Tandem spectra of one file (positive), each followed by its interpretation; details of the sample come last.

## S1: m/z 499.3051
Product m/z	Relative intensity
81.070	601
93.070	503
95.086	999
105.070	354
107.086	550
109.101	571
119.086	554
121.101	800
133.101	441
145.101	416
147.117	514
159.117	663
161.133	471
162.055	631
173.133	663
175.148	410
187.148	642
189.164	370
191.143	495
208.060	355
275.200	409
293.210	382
The ion is C30H43O6+. Eluted at 261 s.

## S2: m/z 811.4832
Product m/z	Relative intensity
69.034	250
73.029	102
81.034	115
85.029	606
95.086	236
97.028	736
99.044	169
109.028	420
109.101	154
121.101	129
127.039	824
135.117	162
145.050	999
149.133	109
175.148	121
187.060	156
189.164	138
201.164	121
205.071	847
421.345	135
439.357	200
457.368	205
Likely formula C43H70O14 ([M+H]+, ion C43H71O14+). Eluted at 263 s.

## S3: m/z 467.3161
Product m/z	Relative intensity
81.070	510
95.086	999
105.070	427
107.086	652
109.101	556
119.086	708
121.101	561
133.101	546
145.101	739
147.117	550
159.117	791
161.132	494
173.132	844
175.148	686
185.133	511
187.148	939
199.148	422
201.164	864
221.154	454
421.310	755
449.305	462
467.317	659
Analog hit: Asiatic Acid | CC1CCC2(C(=O)O)CCC3(C)C(=CCC4C5(C)CC(O)C(O)C(C)(CO)C5CCC43C)C2C1C | [M+H-H2O]+ | delta -4.0313 | -H4. Ion formula C30H43O4+. Treat the relationship as a lead only. Eluted at 264 s.

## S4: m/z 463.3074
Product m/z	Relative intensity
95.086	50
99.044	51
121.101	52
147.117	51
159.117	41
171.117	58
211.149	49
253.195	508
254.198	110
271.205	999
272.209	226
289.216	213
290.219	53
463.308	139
Likely formula C27H42O6 ([M+H]+, ion C27H43O6+). Eluted at 265 s.

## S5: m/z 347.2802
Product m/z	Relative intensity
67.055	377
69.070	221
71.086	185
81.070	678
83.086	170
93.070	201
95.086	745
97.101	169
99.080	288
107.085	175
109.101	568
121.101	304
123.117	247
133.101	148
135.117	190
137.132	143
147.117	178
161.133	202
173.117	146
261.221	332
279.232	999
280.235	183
Likely formula C19H38O5 ([M+H]+, ion C19H39O5+). Eluted at 265 s.
Chance of each structure for C19H38O5 [M+H]+: methyl (9S,12S,13S)-9,12,13-trihydroxyoctadecanoate, CCCCCC(O)C(O)CCC(O)CCCCCCCC(=O)OC, p=30%; methyl 9,10,13-trihydroxyoctadecanoate, CCCCCC(O)CCC(O)C(O)CCCCCCCC(=O)OC, p=5%; methyl 9,10,12-trihydroxyoctadecanoate, CCCCCCC(O)CC(O)C(O)CCCCCCCC(=O)OC, p=3%; CCCCCC(O)C(O)CC(O)CCCCCCCCC(=O)OC (in silico), p=3%; not listed, p=59%

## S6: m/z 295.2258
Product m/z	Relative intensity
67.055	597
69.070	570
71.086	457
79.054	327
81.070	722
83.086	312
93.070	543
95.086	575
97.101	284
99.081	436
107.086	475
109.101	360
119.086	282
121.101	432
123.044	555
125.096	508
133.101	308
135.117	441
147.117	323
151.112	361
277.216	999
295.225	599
Fragment formulas: 277.216 C18H29O2+, 123.044 C7H7O2+, 95.086 C7H11+, 81.070 C6H9+, 69.070 C5H9+, 67.055 C5H7+. The ion is C18H31O3+. Eluted at 267 s.

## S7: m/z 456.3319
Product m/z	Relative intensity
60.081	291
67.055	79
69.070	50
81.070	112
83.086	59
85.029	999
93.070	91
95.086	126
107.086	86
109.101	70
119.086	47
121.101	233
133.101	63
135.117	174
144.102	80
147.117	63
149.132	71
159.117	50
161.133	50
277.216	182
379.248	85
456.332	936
Assigned ions: 277.216 C18H29O2+, 135.117 C10H15+, 95.086 C7H11+, 85.029 C4H5O2+, 81.070 C6H9+, 60.081 C3H10N+. CAR 18:2;O2, C25H45NO6, [M+H]+; acylcarnitine by its class-specific fragments. Eluted at 270 s.

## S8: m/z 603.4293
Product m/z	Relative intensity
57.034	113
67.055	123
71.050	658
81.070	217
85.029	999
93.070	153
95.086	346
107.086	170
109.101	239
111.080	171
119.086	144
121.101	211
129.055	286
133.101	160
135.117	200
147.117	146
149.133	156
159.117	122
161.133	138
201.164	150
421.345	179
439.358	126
Assigned ions: 129.055 C6H9O3+, 95.086 C7H11+, 85.029 C4H5O2+, 71.050 C4H7O+. The ion is C36H59O7+. Likely class: Prenol lipids. Eluted at 270 s.

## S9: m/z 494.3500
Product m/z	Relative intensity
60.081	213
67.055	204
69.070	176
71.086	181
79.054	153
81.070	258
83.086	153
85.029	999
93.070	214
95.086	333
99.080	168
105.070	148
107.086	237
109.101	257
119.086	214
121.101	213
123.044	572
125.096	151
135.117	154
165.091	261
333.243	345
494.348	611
acylcarnitine; CAR 21:4;O2; C28H47NO6; [M+H]+. Eluted at 271 s.

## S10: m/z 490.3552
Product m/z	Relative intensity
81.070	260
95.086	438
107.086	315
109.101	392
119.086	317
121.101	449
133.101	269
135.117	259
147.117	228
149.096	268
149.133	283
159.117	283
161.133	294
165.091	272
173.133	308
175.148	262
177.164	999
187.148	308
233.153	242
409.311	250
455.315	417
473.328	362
Likely formula C29H44O5 ([M+NH4]+, ion C29H48NO5+). Eluted at 274 s.

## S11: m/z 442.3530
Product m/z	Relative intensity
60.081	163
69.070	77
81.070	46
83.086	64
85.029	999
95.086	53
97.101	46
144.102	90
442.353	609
Fragments: 144.102 C7H14NO2+, 85.029 C4H5O2+, 60.081 C3H10N+. Lipid: CAR 18:1;O (C25H47NO5, [M+H]+). Eluted at 275 s.

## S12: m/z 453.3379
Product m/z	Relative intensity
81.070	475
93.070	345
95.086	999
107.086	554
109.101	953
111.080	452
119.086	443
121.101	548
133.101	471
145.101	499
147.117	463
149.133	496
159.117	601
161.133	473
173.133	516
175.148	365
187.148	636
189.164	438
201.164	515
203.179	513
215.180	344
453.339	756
The ion is C30H45O3+. Eluted at 276 s.

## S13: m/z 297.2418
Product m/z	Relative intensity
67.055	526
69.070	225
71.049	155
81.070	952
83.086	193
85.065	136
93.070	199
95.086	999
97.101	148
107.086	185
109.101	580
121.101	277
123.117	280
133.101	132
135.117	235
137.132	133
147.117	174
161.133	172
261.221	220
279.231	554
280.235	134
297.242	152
Fragments: 279.231 C18H31O2+, 109.101 C8H13+, 95.086 C7H11+, 81.070 C6H9+. The ion is C18H33O3+. Eluted at 277 s.

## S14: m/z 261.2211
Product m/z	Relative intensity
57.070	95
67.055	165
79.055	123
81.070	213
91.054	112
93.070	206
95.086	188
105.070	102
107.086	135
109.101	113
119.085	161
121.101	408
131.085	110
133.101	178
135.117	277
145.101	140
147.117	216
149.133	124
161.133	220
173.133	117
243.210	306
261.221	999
The ion is C18H29O+. Eluted at 279 s.

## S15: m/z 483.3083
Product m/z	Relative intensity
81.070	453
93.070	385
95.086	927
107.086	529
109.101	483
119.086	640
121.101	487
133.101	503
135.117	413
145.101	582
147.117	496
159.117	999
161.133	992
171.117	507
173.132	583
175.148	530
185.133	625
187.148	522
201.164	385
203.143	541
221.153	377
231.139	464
Peaks explained: 161.133 C12H17+, 159.117 C12H15+. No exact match. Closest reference: Arjungenin, CC1(C)CCC2(C(=O)O)CCC3(C)C(=CCC4C5(C)CC(O)C(O)C(C)(CO)C5CCC43C)C2C1O ([M+H-H2O]+ 487.3418), shifted by -4.0313 (-H4). Ion formula C30H43O5+. The link is tentative. Eluted at 281 s.

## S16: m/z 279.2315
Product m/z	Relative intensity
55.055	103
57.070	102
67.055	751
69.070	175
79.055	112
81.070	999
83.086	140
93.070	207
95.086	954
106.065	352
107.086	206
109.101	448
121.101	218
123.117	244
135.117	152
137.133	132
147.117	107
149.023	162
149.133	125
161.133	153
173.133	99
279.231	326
The ion is C18H31O2+. Likely class: Fatty Acyls. Eluted at 282 s.

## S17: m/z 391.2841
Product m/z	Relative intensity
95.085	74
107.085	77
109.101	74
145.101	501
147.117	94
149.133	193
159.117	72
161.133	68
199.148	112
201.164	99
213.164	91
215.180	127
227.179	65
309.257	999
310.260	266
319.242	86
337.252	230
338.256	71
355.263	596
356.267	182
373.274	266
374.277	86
The precursor loses H2O (water) to 373.274, H4O2 (two waters) to 355.263. [M+H]+ of 12-Ketolithocholic acid (C24H38O4); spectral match. CC(CCC(=O)O)C1CCC2C3CCC4CC(O)CCC4(C)C3CC(=O)C12C. Eluted at 283 s.

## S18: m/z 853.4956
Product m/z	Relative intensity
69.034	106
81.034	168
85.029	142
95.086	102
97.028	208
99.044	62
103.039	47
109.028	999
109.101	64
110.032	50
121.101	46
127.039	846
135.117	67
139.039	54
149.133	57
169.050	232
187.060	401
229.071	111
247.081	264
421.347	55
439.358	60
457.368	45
Assigned ions: 127.039 C6H7O3+, 109.028 C6H5O2+. Likely formula C45H72O15 ([M+H]+, ion C45H73O15+). Eluted at 284 s.

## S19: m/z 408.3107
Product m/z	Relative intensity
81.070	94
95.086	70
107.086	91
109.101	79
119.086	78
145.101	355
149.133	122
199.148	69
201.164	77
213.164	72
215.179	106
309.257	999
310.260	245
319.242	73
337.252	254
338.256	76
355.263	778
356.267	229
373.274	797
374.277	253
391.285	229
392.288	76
[M+NH4]+ of C24H38O4. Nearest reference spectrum 12-Ketolithocholic acid, CC(CCC(=O)O)C1CCC2C3CCC4CC(O)CCC4(C)C3CC(=O)C12C; the fit is partial, so an isomer is as likely. Eluted at 284 s.

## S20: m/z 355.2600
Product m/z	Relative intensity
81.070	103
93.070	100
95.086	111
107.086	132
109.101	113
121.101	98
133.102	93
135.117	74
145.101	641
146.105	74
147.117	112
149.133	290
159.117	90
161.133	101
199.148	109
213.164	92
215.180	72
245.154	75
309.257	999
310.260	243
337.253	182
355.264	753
The ion is C24H35O2+. May be an in-source fragment. Eluted at 285 s.

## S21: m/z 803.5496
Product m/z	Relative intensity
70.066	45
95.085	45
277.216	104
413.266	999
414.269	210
No annotation. Eluted at 285 s.

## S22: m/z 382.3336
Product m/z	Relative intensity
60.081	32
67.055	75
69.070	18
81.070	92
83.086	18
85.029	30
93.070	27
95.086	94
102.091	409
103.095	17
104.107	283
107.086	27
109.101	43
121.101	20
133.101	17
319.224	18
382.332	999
The ion is C23H44NO3+. Likely class: Fatty Acyls. Eluted at 286 s.

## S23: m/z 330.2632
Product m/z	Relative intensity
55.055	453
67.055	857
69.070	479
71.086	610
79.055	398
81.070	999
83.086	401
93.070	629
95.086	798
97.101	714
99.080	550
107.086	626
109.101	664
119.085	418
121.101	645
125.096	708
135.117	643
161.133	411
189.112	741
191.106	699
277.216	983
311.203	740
Fragment formulas: 277.216 C18H29O2+, 81.070 C6H9+. Likely formula C18H32O4 ([M+NH4]+, ion C18H36NO4+). Eluted at 286 s.

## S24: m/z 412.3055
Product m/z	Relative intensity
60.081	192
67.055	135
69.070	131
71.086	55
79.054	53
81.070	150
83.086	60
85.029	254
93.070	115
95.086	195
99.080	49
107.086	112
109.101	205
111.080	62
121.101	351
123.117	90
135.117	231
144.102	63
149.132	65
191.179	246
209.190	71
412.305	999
Peaks explained: 191.179 C14H23+, 135.117 C10H15+, 85.029 C4H5O2+. CAR 16:2;O, C23H41NO5, [M+H]+; acylcarnitine by its class-specific fragments. Eluted at 287 s.

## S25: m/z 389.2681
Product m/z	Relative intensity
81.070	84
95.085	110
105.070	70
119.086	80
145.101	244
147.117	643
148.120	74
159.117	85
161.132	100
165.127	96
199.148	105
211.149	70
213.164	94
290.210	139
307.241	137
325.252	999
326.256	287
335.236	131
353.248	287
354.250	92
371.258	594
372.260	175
Main product ions: 325.252 C23H33O+, 147.117 C11H15+. The ion is C24H37O4+. Eluted at 288 s.

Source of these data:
Species: Mus musculus
MS platform: Q Exactive
Preparation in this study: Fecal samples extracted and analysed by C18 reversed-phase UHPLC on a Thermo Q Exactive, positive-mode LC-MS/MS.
Sample: latitude and longitude as deposited: 42.06 N, 87.67 W; time: before sleep disruption; strain: C57BL/6N; treatment: control (no sleep disruption); method: C18 RP UHPLC, Q Exactive, positive mode; material: feces; medium: regular chow diet
Study: ONR MouseStudy
